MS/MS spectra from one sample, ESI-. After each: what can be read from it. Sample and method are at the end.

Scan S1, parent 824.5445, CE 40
strong (>30%): 253.217 [C16H29O2-] 303.234 [C20H31O2-] 78.959 [O3P-] 764.519
medium (5-30%): 624.615 211.139 256.216 178.050 [C9H8NO3-] 220.017 [C10H7NO3P-] 59.930
Result: Lipid PC 36:5 (C44H78NO8P, [M+HCOO]-); chains and positions are not fixed. (p = 0.96). Observed at 16.6 min.

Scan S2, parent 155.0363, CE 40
strong (>30%): 155.037 [precursor] 89.014 65.014
medium (5-30%): 90.009 [C4N3- loss of C4H3N] 128.026 114.010 102.010 101.015
weak (<5%): 113.014 99.926 74.003 88.006 127.018
Result: Ion formula C8H3N4-; adduct and structure open. (p = 0.97). Observed at 17.1 min.

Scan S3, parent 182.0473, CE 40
strong (>30%): 182.047 [precursor] 155.036 65.014 [C3HN2-] 90.010 [C4N3- loss of C5H4N2] 89.014
medium (5-30%): 116.025 140.025 130.041 154.029 128.026 154.041 115.031 142.042 123.988
Result: Ion formula C9H4N5-; adduct and structure open. (p = 1.00). Observed at 17.1 min.

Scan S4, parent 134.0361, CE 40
strong (>30%): 65.014 [C3HN2- loss of C3H3NO] 134.036 [precursor] 91.030 [C5H3N2- loss of HNCO] 106.041 [C5H4N3- loss of CO]
medium (5-30%): 92.014 107.025 [C5H3N2O- loss of HCN] 92.025 [C4H2N3- loss of C2H2O] 65.998 [C3NO- loss of C3H4N2] 67.030 [C3H3N2- loss of C3HNO] 66.009 66.034 [C4H4N- loss of C2N2O] 90.010 [C4N3- loss of C2H4O] 79.030 [C4H3N2- loss of C2HNO] 64.006
Result: Ion C6H4N3O-, likely [M-H]- of C6H5N3O; structure open. (p = 0.99). Observed at 17.0 min.
Candidates for C6H5N3O [M-H]-, with the chance of each: 8% 1H-pyrrolo[2,3-b][1,4]oxazin-6-imine, N=c1cc2[nH]ccoc-2n1; 5% [1,2,4]triazolo[1,5-a]pyridin-7-ol, O=c1ccn2[nH]cnc2c1; 4% 4H-pyrazolo[1,5-a]pyrimidin-5-one, Oc1ccn2nccc2n1; 83% something else

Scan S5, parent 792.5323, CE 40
strong (>30%): 279.234 [C18H31O2-]
medium (5-30%): 742.545 78.959 255.232 113.976 647.559 313.957 325.867 63.951 100.101 120.991
Result: Ion C42H80ClNO8P-, likely [M+Cl]- of C42H80NO8P; structure open. Likely class: Glycerophospholipids. (p = 0.91). Observed at 17.0 min.

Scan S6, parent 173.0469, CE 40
strong (>30%): 65.014 [C3HN2-] 106.041 [C5H4N3- loss of C3HNO] 146.037 [C7H4N3O- loss of HCN] 173.047 [precursor]
medium (5-30%): 90.009 [C4N3- loss of C4H5NO] 66.009 119.026 131.036 65.998 [C3NO-] 130.040 [C7H4N3- loss of HNCO] 118.041 [C6H4N3- loss of C2HNO] 92.025 [C4H2N3- loss of C4H3NO] 145.052 [C7H5N4- loss of CO] 146.046
Result: Ion C8H5N4O-, likely [M-H]- of C8H6N4O; structure open. (p = 0.95). Observed at 17.1 min.

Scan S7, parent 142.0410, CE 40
strong (>30%): 115.030 90.009 [C4N3- loss of C4H4] 114.010 142.041 [precursor] 116.026 89.014 65.014 [C3HN2- loss of C5H3N]
medium (5-30%): 102.010 115.013 64.019 [C4H2N- loss of C4H2N2] 64.006 50.003 [C3N- loss of C5H4N2] 88.019 88.006
Result: Ion formula C8H4N3-; adduct and structure open. (p = 1.00). Observed at 17.1 min.

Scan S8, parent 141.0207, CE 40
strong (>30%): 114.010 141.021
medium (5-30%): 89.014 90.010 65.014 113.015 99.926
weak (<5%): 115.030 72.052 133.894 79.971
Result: Ion C7HN4-, likely [M-H]- of C7H2N4; structure open. (p = 0.97). Observed at 17.1 min.
Candidates for C7H2N4 [M-H]-, with the chance of each: 8% cyclopropane-1,1,2,2-tetracarbonitrile, N#CC1(C#N)CC1(C#N)C#N; 6% prop-1-ene-1,1,3,3-tetracarbonitrile, N#CC(C#N)=CC(C#N)C#N; 6% prop-1-ene-1,1,2,3-tetracarbonitrile, N#CCC(C#N)=C(C#N)C#N; 80% something else

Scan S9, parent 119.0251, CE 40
strong (>30%): 91.030 [C5H3N2- loss of CO] 65.014 [C3HN2- loss of C3H2O] 92.025 119.025 [precursor] 92.014 77.014 [C4HN2- loss of C2H2O]
medium (5-30%): 64.019 [C4H2N- loss of C2HNO] 65.998 [C3NO- loss of C3H3N] 50.003 [C3N- loss of C3H3NO] 104.026 67.030 66.009 92.033 93.009 [C4HN2O- loss of C2H2]
Result: Ion formula C6H3N2O-; adduct and structure open. (p = 1.00). Observed at 17.1 min.

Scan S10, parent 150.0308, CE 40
strong (>30%): 65.998 [C3NO- loss of C3H4N2O] 66.008 106.041 [C5H4N3- loss of CO2] 127.158 109.934 122.037 [C5H4N3O- loss of CO] 64.006 [C3N2-•]
Result: Ion formula C6H4N3O2-; adduct and structure open. (p = 0.94). Observed at 17.1 min.

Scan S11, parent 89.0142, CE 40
strong (>30%): 89.014 [precursor]
medium (5-30%): 62.003 [C4N- loss of HCN]
weak (<5%): 50.003 [C3N- loss of C2HN] 77.998
Result: Ion formula C5HN2-; adduct and structure open. May be an in-source fragment. (p = 0.96). Observed at 17.1 min.

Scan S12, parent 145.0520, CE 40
strong (>30%): 118.041 [C6H4N3- loss of HCN] 145.052 [precursor] 65.014 [C3HN2- loss of C4H4N2] 90.009 [C4N3- loss of C3H5N]
medium (5-30%): 105.033 [C5H3N3-•] 91.030 [C5H3N2- loss of C2H2N2] 77.014 [C4HN2- loss of C3H4N2] 104.025 79.030 [C4H3N2- loss of C3H2N2] 66.009 116.025 92.025 [C4H2N3- loss of C3H3N] 117.021 103.030
Result: Ion C7H5N4-, likely [M-H]- of C7H6N4; structure open. (p = 0.97). Observed at 17.0 min.
Candidates for C7H6N4 [M-H]-, with the chance of each: 37% 2-amino-5-methyl-1H-pyrrole-3,4-dicarbonitrile, Cc1[nH]c(N)c(C#N)c1C#N; 63% something else

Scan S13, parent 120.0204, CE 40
strong (>30%): 120.020 [precursor] 65.014 [C3HN2- loss of C2HNO] 65.998 [C3NO- loss of C2H2N2] 93.009 [C4HN2O- loss of HCN] 92.025 [C4H2N3- loss of CO]
medium (5-30%): 77.014 [C4HN2- loss of HNCO] 50.003 [C3N- loss of C2H2N2O] 92.014 67.030 93.033 66.009 105.033 93.046
weak (<5%): 91.030
Result: Ion C5H2N3O-, likely [M-H]- of C5H3N3O; structure open. (p = 1.00). Observed at 17.0 min.

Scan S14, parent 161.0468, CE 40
strong (>30%): 134.036 [C6H4N3O- loss of HCN] 65.014 [C3HN2- loss of C4H4N2O] 66.009 161.046 [precursor] 120.020 119.025 121.028 [C5H3N3O-•] 92.025 [C4H2N3- loss of C3H3NO] 65.998 [C3NO- loss of C4H5N3]
medium (5-30%): 91.030 [C5H3N2- loss of C2H2N2O] 133.052 [C6H5N4- loss of CO] 107.025 [C5H3N2O- loss of C2H2N2] 90.009 [C4N3- loss of C3H5NO] 143.036
Result: Ion formula C7H5N4O-; adduct and structure open. (p = 1.00). Observed at 17.0 min.

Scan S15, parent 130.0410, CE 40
strong (>30%): 130.041 [precursor] 89.014 65.014 [C3HN2- loss of C4H3N] 103.018
medium (5-30%): 90.010 [C4N3- loss of C3H4] 103.030 76.006 [C4N2-•] 102.022 64.006 77.014 [C4HN2- loss of C3H3N]
weak (<5%): 104.026 65.998 88.019 50.003
Result: Ion C7H4N3-, likely [M-H]- of C7H5N3; structure open. (p = 0.95). Observed at 17.0 min.
Candidates for C7H5N3 [M-H]-, with the chance of each: 30% 2-(1,3-dihydropyrrol-2-ylidene)propanedinitrile, N#CC(C#N)=C1CC=CN1; 10% 2-methylprop-1-ene-1,1,3-tricarbonitrile, CC(CC#N)=C(C#N)C#N; 4% but-3-ene-1,1,1-tricarbonitrile, C=CCC(C#N)(C#N)C#N; 56% something else

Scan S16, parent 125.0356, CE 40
strong (>30%): 109.004 [C4HN2O2- loss of CH4] 82.041
medium (5-30%): 65.014 [C3HN2- loss of C2H4O2] 65.998 [C3NO- loss of C2H5NO] 96.033 [C4H4N2O-•] 82.029 [C4H4NO- loss of HNCO] 78.918 125.036 [precursor] 67.030 [C3H3N2- loss of C2H2O2] 110.008 98.025 [C4H4NO2- loss of HCN] 98.003
weak (<5%): 57.958
Result: Ion formula C5H5N2O2-; adduct and structure open. (p = 1.00). Observed at 17.0 min.

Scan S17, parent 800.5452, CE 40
strong (>30%): 279.234 253.218 [C16H29O2-]
medium (5-30%): 740.528 78.959 [O3P-]
weak (<5%): 168.043 [C4H11NO4P-]
Result: [M+HCOO]- of PC 16:1_18:2, C42H78NO8P (rule-based lipid annotation). Observed at 17.0 min.

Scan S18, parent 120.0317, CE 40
strong (>30%): 120.032 [precursor] 93.020 77.014 65.014 [C3HN2- loss of CHN3]
medium (5-30%): 66.009 65.998 93.009 92.025 50.003 72.972 92.014
weak (<5%): 107.008
Result: Ion C4H2N5-, likely [M-H]- of C4H3N5; structure open. (p = 0.98). Observed at 17.2 min.

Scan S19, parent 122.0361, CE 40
strong (>30%): 122.036 [precursor] 82.017 [C3H2N2O-•] 79.030 [C4H3N2- loss of HNCO]
medium (5-30%): 65.014 [C3HN2- loss of C2H3NO] 95.025 [C4H3N2O- loss of HCN] 66.009 92.025 [C4H2N3- loss of CH2O]
weak (<5%): 65.998 [C3NO- loss of C2H4N2] 67.030 [C3H3N2- loss of C2HNO] 80.014 120.020 77.014 64.006 68.013
Result: Ion C5H4N3O-, likely [M-H]- of C5H5N3O; structure open. (p = 0.98). Observed at 17.0 min.

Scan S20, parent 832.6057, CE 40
strong (>30%): 281.249 [C18H33O2-] 283.264 [C18H35O2-]
medium (5-30%): 772.585 [C43H83NO8P- loss of C2H4O2] 78.959 [O3P-] 280.237 279.234 [C18H31O2-]
weak (<5%): 549.587 380.915 233.214
Result: Lipid: PC 18:0_18:1 (C44H86NO8P, [M+HCOO]-). Double-bond positions are not determined. Observed at 17.0 min.

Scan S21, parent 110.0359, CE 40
strong (>30%): 68.014 [C3H2NO- loss of CH2N2] 83.025 [C3H3N2O- loss of HCN] 110.036 [precursor] 58.029 65.014 [C3HN2- loss of CH3NO]
medium (5-30%): 68.025 66.009 82.030 78.022 67.030 [C3H3N2- loss of HNCO] 82.017 [C3H2N2O-•]
Result: Ion C4H4N3O-, likely [M-H]- of C4H5N3O; structure open. (p = 0.99). Observed at 17.1 min.
Candidates for C4H5N3O [M-H]-, with the chance of each: 28% N-[(E)-cyanomethylideneamino]acetamide, CC(=O)NN=CC#N; 4% N-(cyanoiminomethyl)acetamide, CC(=O)NC=NC#N; 68% something else

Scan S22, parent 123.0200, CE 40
strong (>30%): 79.030 [C4H3N2- loss of CO2] 68.998 [C3HO2- loss of C2H2N2] 109.004 [C4HN2O2- loss of CH2] 123.020 [precursor] 65.014 [C3HN2- loss of C2H2O2] 82.017 [C3H2N2O-•] 95.025 [C4H3N2O- loss of CO] 96.033
medium (5-30%): 65.998 [C3NO- loss of C2H3NO] 66.009 62.021
Result: Ion formula C5H3N2O2-; adduct and structure open. (p = 0.99). Observed at 17.1 min.

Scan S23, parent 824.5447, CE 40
strong (>30%): 255.233 [C16H31O2-] 764.527 301.218 [C20H29O2-] 78.959 [O3P-] 253.217 [C16H29O2-]
medium (5-30%): 519.259 76.917
Result: [M+HCOO]- of PC 16:0_20:5, C44H78NO8P (rule-based lipid annotation). Observed at 17.0 min.

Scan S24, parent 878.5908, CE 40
strong (>30%): 78.959 [O3P-] 116.929 283.265 [C18H35O2-] 818.574 281.250
medium (5-30%): 327.233 [C22H31O2-] 536.053 98.916 117.039 118.928
Result: [M+HCOO]- of PC 18:0_22:6, C48H84NO8P (rule-based lipid annotation). Observed at 16.8 min.

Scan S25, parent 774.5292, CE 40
strong (>30%): 279.234 [C18H31O2-] 227.202 [C14H27O2-] 78.959 [O3P-]
medium (5-30%): 714.510 [C39H73NO8P- loss of C2H4O2] 524.186 168.044 [C4H11NO4P-] 208.089 113.902 329.871
Result: Lipid: PC 14:0_18:2 (C40H76NO8P, [M+HCOO]-). Observed at 16.7 min.

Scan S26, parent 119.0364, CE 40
strong (>30%): 65.014 [C3HN2- loss of C2H2N2] 91.030 77.014 [C4HN2- loss of CH2N2] 92.025 [C4H2N3- loss of HCN] 65.998 92.014 50.003 [C3N- loss of C2H3N3] 119.037 [precursor]
medium (5-30%): 93.009 93.020 66.009 64.019 [C4H2N- loss of CHN3] 92.033 104.025
Result: Ion C5H3N4-, likely [M-H]- of C5H4N4; structure open. (p = 0.98). Observed at 17.1 min.

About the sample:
Organism: Canis lupus familiaris
Acquired on: Thermo Q Exactive Orbitrap
Preparation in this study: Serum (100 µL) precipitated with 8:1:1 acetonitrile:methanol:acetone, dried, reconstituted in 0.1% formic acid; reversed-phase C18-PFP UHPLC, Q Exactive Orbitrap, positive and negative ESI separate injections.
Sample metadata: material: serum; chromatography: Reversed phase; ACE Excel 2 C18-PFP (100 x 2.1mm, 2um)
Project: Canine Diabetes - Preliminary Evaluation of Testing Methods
